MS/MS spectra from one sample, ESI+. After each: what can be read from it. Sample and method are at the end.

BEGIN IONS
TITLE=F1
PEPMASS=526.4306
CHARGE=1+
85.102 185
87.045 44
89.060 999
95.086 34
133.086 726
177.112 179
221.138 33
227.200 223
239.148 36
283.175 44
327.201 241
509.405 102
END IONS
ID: C27H60NO8+; most likely C27H56O8 as [M+NH4]+. No structure assigned. Eluted at 10.9 min.
Candidates for C27H56O8 [M+NH4]+, with the chance of each: CCCCCCCCCCCCCOCCOCCOCCOCCOCCOCCOCCO, p=0.45; CC(C)CCCCCCCCCCOCCOCCOCCOCCOCCOCCOCCO, p=0.06; not listed, p=0.49
Peaks: 509.405: C27H57O8+ (loss of NH3); 227.200: C14H27O2+; 87.045: C4H7O2+; 85.102: C6H13+

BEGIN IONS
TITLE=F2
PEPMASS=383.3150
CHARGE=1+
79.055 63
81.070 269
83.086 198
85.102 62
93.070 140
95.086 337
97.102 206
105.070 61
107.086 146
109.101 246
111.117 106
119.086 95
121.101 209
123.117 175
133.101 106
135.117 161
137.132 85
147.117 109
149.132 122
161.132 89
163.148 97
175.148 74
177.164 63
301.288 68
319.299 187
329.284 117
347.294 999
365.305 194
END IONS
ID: Level 3: related to the [M+H]+ ion of Acaranoic acid, CCCCCCCCCCC1CC(C(=O)O)C(C)C(=O)O1, with +C6H12 (+84.0939 Da). That gives C23H42O4 ([M+H]+). The link is tentative. Eluted at 10.9 min.
Peaks: 365.305: C23H41O3+ (loss of H2O); 347.294: C23H39O2+ (loss of 2 H2O); 177.164: C13H21+; 175.148: C13H19+; 163.148: C12H19+; 161.132: C12H17+; 149.132: C11H17+; 147.117: C11H15+; 137.132: C10H17+; 135.117: C10H15+; 123.117: C9H15+; 119.086: C9H11+; 111.117: C8H15+; 109.101: C8H13+; 107.086: C8H11+; 105.070: C8H9+; 97.102: C7H13+; 95.086: C7H11+; 93.070: C7H9+; 83.086: C6H11+; 81.070: C6H9+; 79.055: C6H7+

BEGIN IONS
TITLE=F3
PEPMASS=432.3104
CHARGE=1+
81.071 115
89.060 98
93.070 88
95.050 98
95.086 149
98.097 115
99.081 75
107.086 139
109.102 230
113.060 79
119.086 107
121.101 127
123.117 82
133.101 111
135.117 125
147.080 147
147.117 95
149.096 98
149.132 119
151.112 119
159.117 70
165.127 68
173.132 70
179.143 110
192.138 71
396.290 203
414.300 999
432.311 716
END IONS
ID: The ion is C26H42NO4+. Eluted at 11.2 min.
Peaks: 432.311: precursor; 414.300: C26H40NO3+ (loss of H2O); 396.290: C26H38NO2+ (loss of 2 H2O); 192.138: C12H18NO+; 179.143: C12H19O+; 173.132: C13H17+; 165.127: C11H17O+; 159.117: C12H15+; 151.112: C10H15O+; 149.132: C11H17+; 149.096: C10H13O+; 147.117: C11H15+; 147.080: C10H11O+; 135.117: C10H15+; 123.117: C9H15+; 119.086: C9H11+; 113.060: C6H9O2+; 109.102: C8H13+; 107.086: C8H11+; 99.081: C6H11O+; 98.097: C6H12N+; 95.086: C7H11+; 95.050: C6H7O+; 93.070: C7H9+; 81.071: C6H9+

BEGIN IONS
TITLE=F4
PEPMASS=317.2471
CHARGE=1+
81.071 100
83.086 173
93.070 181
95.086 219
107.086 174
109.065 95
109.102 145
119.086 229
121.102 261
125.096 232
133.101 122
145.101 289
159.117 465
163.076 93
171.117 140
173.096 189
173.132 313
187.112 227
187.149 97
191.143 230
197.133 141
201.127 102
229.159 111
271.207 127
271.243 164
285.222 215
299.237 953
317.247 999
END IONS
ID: The ion is C21H33O2+. Eluted at 11.4 min.
Peaks: 317.247: precursor; 299.237: C21H31O+ (loss of H2O); 285.222: C20H29O+ (loss of CH4O); 271.243: C20H31+ (loss of CH2O2); 271.207: C19H27O+ (loss of C2H6O); 229.159: C16H21O+ (loss of C5H12O); 201.127: C14H17O+; 191.143: C13H19O+; 187.149: C14H19+; 187.112: C13H15O+; 173.132: C13H17+; 173.096: C12H13O+; 171.117: C13H15+; 163.076: C10H11O2+; 159.117: C12H15+; 145.101: C11H13+; 125.096: C8H13O+; 119.086: C9H11+; 109.102: C8H13+; 109.065: C7H9O+; 107.086: C8H11+; 95.086: C7H11+; 93.070: C7H9+; 83.086: C6H11+; 81.071: C6H9+

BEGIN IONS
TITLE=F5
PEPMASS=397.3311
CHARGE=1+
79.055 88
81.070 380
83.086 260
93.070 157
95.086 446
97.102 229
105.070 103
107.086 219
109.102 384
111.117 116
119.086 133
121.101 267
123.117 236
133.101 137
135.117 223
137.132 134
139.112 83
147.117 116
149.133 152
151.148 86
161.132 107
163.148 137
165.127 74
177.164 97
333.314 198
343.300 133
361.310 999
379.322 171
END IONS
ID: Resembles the [M+H]+ spectrum of FA 20:2 (m/z 309.2788); the precursor differs by +C4H8O2. That gives C24H44O4 ([M+H]+). The scaffold is a hypothesis. Eluted at 11.1 min.
Peaks: 379.322: C24H43O3+ (loss of H2O); 361.310: C24H41O2+ (loss of 2 H2O); 177.164: C13H21+; 163.148: C12H19+; 161.132: C12H17+; 151.148: C11H19+; 149.133: C11H17+; 147.117: C11H15+; 137.132: C10H17+; 135.117: C10H15+; 123.117: C9H15+; 119.086: C9H11+; 111.117: C8H15+; 109.102: C8H13+; 107.086: C8H11+; 105.070: C8H9+; 97.102: C7H13+; 95.086: C7H11+; 93.070: C7H9+; 83.086: C6H11+; 81.070: C6H9+; 79.055: C6H7+

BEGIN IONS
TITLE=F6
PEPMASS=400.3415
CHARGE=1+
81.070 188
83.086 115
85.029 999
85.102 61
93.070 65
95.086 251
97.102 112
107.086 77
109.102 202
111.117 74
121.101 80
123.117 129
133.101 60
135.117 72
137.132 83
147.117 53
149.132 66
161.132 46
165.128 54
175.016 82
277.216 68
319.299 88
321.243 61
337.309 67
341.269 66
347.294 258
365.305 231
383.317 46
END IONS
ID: [M+H]+ of CAR 16:0, C23H45NO4 (rule-based lipid annotation). Eluted at 11.0 min.
Peaks: 383.317: C23H43O4+ (loss of NH3); 347.294: C23H39O2+ (loss of 2 H2O + NH3); 341.269: C20H37O4+ (loss of C3H9N); 165.128: C11H17O+; 161.132: C12H17+; 149.132: C11H17+; 147.117: C11H15+; 137.132: C10H17+; 135.117: C10H15+; 123.117: C9H15+; 111.117: C8H15+; 109.102: C8H13+; 107.086: C8H11+; 97.102: C7H13+; 95.086: C7H11+; 93.070: C7H9+; 85.102: C6H13+; 85.029: C4H5O2+; 83.086: C6H11+; 81.070: C6H9+

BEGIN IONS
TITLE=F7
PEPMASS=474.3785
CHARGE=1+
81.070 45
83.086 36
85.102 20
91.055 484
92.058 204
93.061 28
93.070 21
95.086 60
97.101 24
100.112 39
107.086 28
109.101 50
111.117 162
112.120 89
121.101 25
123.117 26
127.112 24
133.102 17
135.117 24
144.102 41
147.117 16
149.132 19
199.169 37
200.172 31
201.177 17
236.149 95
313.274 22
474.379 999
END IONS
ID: Lipid: LDGTS 16:0 (C26H51NO6, [M+H]+). Eluted at 11.0 min.
Peaks: 474.379: precursor; 313.274: C19H37O3+; 236.149: C10H22NO5+; 199.169: C12H23O2+; 144.102: C7H14NO2+; 135.117: C10H15+; 127.112: C8H15O+; 123.117: C9H15+; 111.117: C8H15+; 109.101: C8H13+; 107.086: C8H11+; 100.112: C6H14N+; 97.101: C7H13+; 95.086: C7H11+; 93.070: C7H9+; 91.055: C7H7+; 85.102: C6H13+; 83.086: C6H11+; 81.070: C6H9+

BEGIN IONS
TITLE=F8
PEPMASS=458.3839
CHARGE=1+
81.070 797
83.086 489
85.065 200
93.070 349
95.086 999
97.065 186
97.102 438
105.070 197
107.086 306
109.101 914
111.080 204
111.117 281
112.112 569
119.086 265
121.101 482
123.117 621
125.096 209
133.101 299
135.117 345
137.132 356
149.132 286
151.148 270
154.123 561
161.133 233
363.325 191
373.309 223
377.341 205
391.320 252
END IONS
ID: The ion is C26H52NO5+. Eluted at 11.1 min.
Peaks: 377.341: C25H45O2+ (loss of CH7NO3); 161.133: C12H17+; 154.123: C9H16NO+; 151.148: C11H19+; 149.132: C11H17+; 137.132: C10H17+; 135.117: C10H15+; 125.096: C8H13O+; 123.117: C9H15+; 119.086: C9H11+; 111.117: C8H15+; 111.080: C7H11O+; 109.101: C8H13+; 107.086: C8H11+; 105.070: C8H9+; 97.102: C7H13+; 97.065: C6H9O+; 95.086: C7H11+; 93.070: C7H9+; 85.065: C5H9O+; 83.086: C6H11+; 81.070: C6H9+

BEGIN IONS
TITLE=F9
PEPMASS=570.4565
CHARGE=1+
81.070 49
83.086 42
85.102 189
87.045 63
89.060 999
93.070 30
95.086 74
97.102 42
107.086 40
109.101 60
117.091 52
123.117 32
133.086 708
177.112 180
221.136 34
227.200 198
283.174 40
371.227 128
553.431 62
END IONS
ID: C29H64NO9+; most likely C29H60O9 as [M+NH4]+. No structure assigned. Eluted at 10.9 min.
Candidates for C29H60O9 [M+NH4]+, with the chance of each: CCCCCCCCCCCCCOCCOCCOCCOCCOCCOCCOCCOCCO, p=0.30; CC(C)CCCCCCCCCCOCCOCCOCCOCCOCCOCCOCCOCCO, p=0.07; not listed, p=0.63
Peaks: 553.431: C29H61O9+ (loss of NH3); 227.200: C14H27O2+; 177.112: C8H17O4+; 117.091: C6H13O2+; 109.101: C8H13+; 107.086: C8H11+; 97.102: C7H13+; 95.086: C7H11+; 89.060: C4H9O2+; 87.045: C4H7O2+; 85.102: C6H13+; 83.086: C6H11+; 81.070: C6H9+

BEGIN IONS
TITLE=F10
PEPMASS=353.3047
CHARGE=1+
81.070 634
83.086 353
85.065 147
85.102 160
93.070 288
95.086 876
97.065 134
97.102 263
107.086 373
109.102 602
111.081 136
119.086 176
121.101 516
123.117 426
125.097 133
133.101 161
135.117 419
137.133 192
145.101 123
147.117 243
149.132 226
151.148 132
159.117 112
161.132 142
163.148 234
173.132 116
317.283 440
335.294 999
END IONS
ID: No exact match. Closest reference: FA 20:2 ([M+H]+ 309.2788), shifted by +44.0262 (+C2H4O). Ion C22H41O3+, neutral C22H40O3. Treat the relationship as a lead only. Eluted at 11.1 min.
Peaks: 335.294: C22H39O2+ (loss of H2O); 163.148: C12H19+; 161.132: C12H17+; 151.148: C11H19+; 149.132: C11H17+; 147.117: C11H15+; 137.133: C10H17+; 135.117: C10H15+; 125.097: C8H13O+; 123.117: C9H15+; 119.086: C9H11+; 111.081: C7H11O+; 109.102: C8H13+; 107.086: C8H11+; 97.102: C7H13+; 97.065: C6H9O+; 95.086: C7H11+; 93.070: C7H9+; 85.102: C6H13+; 85.065: C5H9O+; 83.086: C6H11+; 81.070: C6H9+

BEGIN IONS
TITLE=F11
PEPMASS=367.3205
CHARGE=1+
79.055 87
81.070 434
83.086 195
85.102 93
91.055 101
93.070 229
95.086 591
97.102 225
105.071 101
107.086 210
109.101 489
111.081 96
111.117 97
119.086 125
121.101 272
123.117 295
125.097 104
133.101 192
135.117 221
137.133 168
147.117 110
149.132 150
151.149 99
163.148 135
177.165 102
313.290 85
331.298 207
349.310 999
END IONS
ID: Level 3: related to FA 20:2, with +C3H6O (+58.0419 Da). Likely C23H42O3, observed as [M+H]+. The formula is firmer than the structure. Eluted at 11.1 min.
Peaks: 349.310: C23H41O2+ (loss of H2O); 177.165: C13H21+; 163.148: C12H19+; 151.149: C11H19+; 149.132: C11H17+; 147.117: C11H15+; 137.133: C10H17+; 135.117: C10H15+; 125.097: C8H13O+; 123.117: C9H15+; 119.086: C9H11+; 111.117: C8H15+; 111.081: C7H11O+; 109.101: C8H13+; 107.086: C8H11+; 105.071: C8H9+; 97.102: C7H13+; 95.086: C7H11+; 93.070: C7H9+; 91.055: C7H7+; 85.102: C6H13+; 83.086: C6H11+; 81.070: C6H9+; 79.055: C6H7+

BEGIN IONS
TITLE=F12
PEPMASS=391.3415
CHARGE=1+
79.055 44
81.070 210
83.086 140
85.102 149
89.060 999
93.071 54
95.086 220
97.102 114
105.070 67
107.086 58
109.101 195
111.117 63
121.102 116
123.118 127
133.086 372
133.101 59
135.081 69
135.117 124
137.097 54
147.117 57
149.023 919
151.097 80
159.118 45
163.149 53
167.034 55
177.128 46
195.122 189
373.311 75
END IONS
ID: C22H47O5+; most likely C22H46O5 as [M+H]+. No structure assigned. Eluted at 11.3 min.
Candidates for C22H46O5 [M+H]+, with the chance of each: 2-[2-[2-(2-tetradecoxyethoxy)ethoxy]ethoxy]ethanol, CCCCCCCCCCCCCCOCCOCCOCCOCCO, p=0.27; not listed, p=0.73
Peaks: 195.122: C8H19O5+; 177.128: C12H17O+; 163.149: C12H19+; 159.118: C12H15+; 151.097: C6H15O4+; 147.117: C11H15+; 137.097: C9H13O+; 135.117: C10H15+; 135.081: C9H11O+; 123.118: C9H15+; 111.117: C8H15+; 109.101: C8H13+; 107.086: C8H11+; 105.070: C8H9+; 97.102: C7H13+; 95.086: C7H11+; 93.071: C7H9+; 85.102: C6H13+; 83.086: C6H11+; 81.070: C6H9+; 79.055: C6H7+

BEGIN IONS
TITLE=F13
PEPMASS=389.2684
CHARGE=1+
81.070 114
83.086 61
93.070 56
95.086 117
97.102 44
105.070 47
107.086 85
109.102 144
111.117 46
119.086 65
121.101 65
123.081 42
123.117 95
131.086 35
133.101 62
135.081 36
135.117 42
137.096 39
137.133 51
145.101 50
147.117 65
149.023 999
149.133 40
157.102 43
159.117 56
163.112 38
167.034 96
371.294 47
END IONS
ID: Tentative composition C24H37O4+. This ion alone may not settle the call. Eluted at 11.1 min.
Peaks: 167.034: C8H7O4+; 159.117: C12H15+; 157.102: C12H13+; 149.133: C11H17+; 149.023: C8H5O3+; 147.117: C11H15+; 145.101: C11H13+; 137.133: C10H17+; 135.117: C10H15+; 123.117: C9H15+; 123.081: C8H11O+; 119.086: C9H11+; 111.117: C8H15+; 109.102: C8H13+; 107.086: C8H11+; 105.070: C8H9+; 97.102: C7H13+; 95.086: C7H11+; 93.070: C7H9+; 83.086: C6H11+; 81.070: C6H9+

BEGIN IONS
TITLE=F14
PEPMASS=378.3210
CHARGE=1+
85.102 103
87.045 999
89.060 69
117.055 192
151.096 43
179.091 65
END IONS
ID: C20H44NO5+; most likely C20H40O5 as [M+NH4]+. No structure assigned. Eluted at 11.2 min.
Candidates for C20H40O5 [M+NH4]+, with the chance of each: 2-[2-(2-dodecoxyethoxy)ethoxy]ethyl acetate, CCCCCCCCCCCCOCCOCCOCCOC(C)=O, p=0.07; methyl 3-[2-(2-dodecoxyethoxy)ethoxy]propanoate, CCCCCCCCCCCCOCCOCCOCCC(=O)OC, p=0.04; not listed, p=0.89
Peaks: 179.091: C7H15O5+; 151.096: C6H15O4+; 117.055: C5H9O3+; 87.045: C4H7O2+; 85.102: C6H13+

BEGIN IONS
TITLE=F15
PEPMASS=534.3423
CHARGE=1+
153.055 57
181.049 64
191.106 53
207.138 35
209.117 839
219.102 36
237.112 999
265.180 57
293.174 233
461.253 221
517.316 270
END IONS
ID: C30H48NO7+; most likely C30H44O7 as [M+NH4]+. No structure assigned. Eluted at 11.0 min.
Peaks: 517.316: C30H45O7+ (loss of NH3); 265.180: C16H25O3+; 237.112: C13H17O4+; 209.117: C12H17O3+; 191.106: C12H15O2+; 181.049: C9H9O4+; 153.055: C8H9O3+

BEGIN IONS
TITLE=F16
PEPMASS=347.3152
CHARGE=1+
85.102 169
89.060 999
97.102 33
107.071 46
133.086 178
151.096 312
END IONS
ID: The ion is C20H43O4+. Eluted at 11.3 min.
Peaks: 151.096: C6H15O4+; 107.071: C4H11O3+; 85.102: C6H13+

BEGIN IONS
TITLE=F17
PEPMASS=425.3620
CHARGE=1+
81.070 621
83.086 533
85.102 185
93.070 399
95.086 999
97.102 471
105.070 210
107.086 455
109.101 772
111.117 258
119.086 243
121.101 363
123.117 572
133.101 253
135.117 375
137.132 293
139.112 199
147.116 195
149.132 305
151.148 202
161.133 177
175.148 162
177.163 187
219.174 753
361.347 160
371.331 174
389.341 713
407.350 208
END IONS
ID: The ion is C26H49O4+. Class: Fatty Acyls. Eluted at 11.2 min.
Peaks: 371.331: C26H43O+ (loss of 3 H2O); 361.347: C25H45O+ (loss of CH2O2 + H2O); 219.174: C15H23O+; 177.163: C13H21+; 175.148: C13H19+; 161.133: C12H17+; 151.148: C11H19+; 149.132: C11H17+; 139.112: C9H15O+; 137.132: C10H17+; 135.117: C10H15+; 123.117: C9H15+; 119.086: C9H11+; 111.117: C8H15+; 109.101: C8H13+; 107.086: C8H11+; 105.070: C8H9+; 97.102: C7H13+; 95.086: C7H11+; 93.070: C7H9+; 85.102: C6H13+; 83.086: C6H11+; 81.070: C6H9+

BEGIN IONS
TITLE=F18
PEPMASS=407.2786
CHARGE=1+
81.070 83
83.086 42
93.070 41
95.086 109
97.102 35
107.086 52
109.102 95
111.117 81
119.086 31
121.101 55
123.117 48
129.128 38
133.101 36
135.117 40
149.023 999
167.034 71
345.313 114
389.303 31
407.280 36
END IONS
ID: C24H39O5+; most likely C24H38O5 as [M+H]+. No structure assigned. Eluted at 10.9 min.
Peaks: 407.280: precursor; 167.034: C8H7O4+; 149.023: C8H5O3+; 123.117: C9H15+; 111.117: C8H15+; 109.102: C8H13+; 107.086: C8H11+; 95.086: C7H11+; 93.070: C7H9+; 83.086: C6H11+; 81.070: C6H9+

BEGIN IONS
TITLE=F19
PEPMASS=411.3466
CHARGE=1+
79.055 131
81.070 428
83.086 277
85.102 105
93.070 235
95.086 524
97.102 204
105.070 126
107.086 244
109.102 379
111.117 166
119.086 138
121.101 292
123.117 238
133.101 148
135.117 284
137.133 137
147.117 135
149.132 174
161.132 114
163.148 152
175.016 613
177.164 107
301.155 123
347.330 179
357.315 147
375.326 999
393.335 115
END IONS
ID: The ion is C25H47O4+. Eluted at 11.2 min.
Peaks: 375.326: C25H43O2+ (loss of 2 H2O); 177.164: C13H21+; 163.148: C12H19+; 161.132: C12H17+; 149.132: C11H17+; 147.117: C11H15+; 137.133: C10H17+; 135.117: C10H15+; 123.117: C9H15+; 119.086: C9H11+; 111.117: C8H15+; 109.102: C8H13+; 107.086: C8H11+; 105.070: C8H9+; 97.102: C7H13+; 95.086: C7H11+; 93.070: C7H9+; 85.102: C6H13+; 83.086: C6H11+; 81.070: C6H9+; 79.055: C6H7+

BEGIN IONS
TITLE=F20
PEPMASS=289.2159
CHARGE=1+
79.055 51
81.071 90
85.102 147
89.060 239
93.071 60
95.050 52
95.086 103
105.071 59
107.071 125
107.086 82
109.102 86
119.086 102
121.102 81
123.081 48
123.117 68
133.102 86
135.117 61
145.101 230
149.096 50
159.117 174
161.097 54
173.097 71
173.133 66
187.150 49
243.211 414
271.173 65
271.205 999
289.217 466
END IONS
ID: The ion is C19H29O2+. Eluted at 11.1 min.
Peaks: 289.217: precursor; 271.205: C19H27O+ (loss of H2O); 243.211: C18H27+ (loss of CH2O2); 173.133: C13H17+; 173.097: C12H13O+; 161.097: C11H13O+; 159.117: C12H15+; 149.096: C10H13O+; 145.101: C11H13+; 135.117: C10H15+; 123.117: C9H15+; 123.081: C8H11O+; 119.086: C9H11+; 109.102: C8H13+; 107.086: C8H11+; 105.071: C8H9+; 95.086: C7H11+; 95.050: C6H7O+; 93.071: C7H9+; 85.102: C6H13+; 81.071: C6H9+; 79.055: C6H7+

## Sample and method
Source given for the study: environmental samples
Instrument: Q Exactive
Sample metadata: treatment: xenobiotic mix spike; storage ph: 7; time: 20 h; dose: 0 ng; setting: coastal seawater pier; material: seawater extracted on PPL resin
Study: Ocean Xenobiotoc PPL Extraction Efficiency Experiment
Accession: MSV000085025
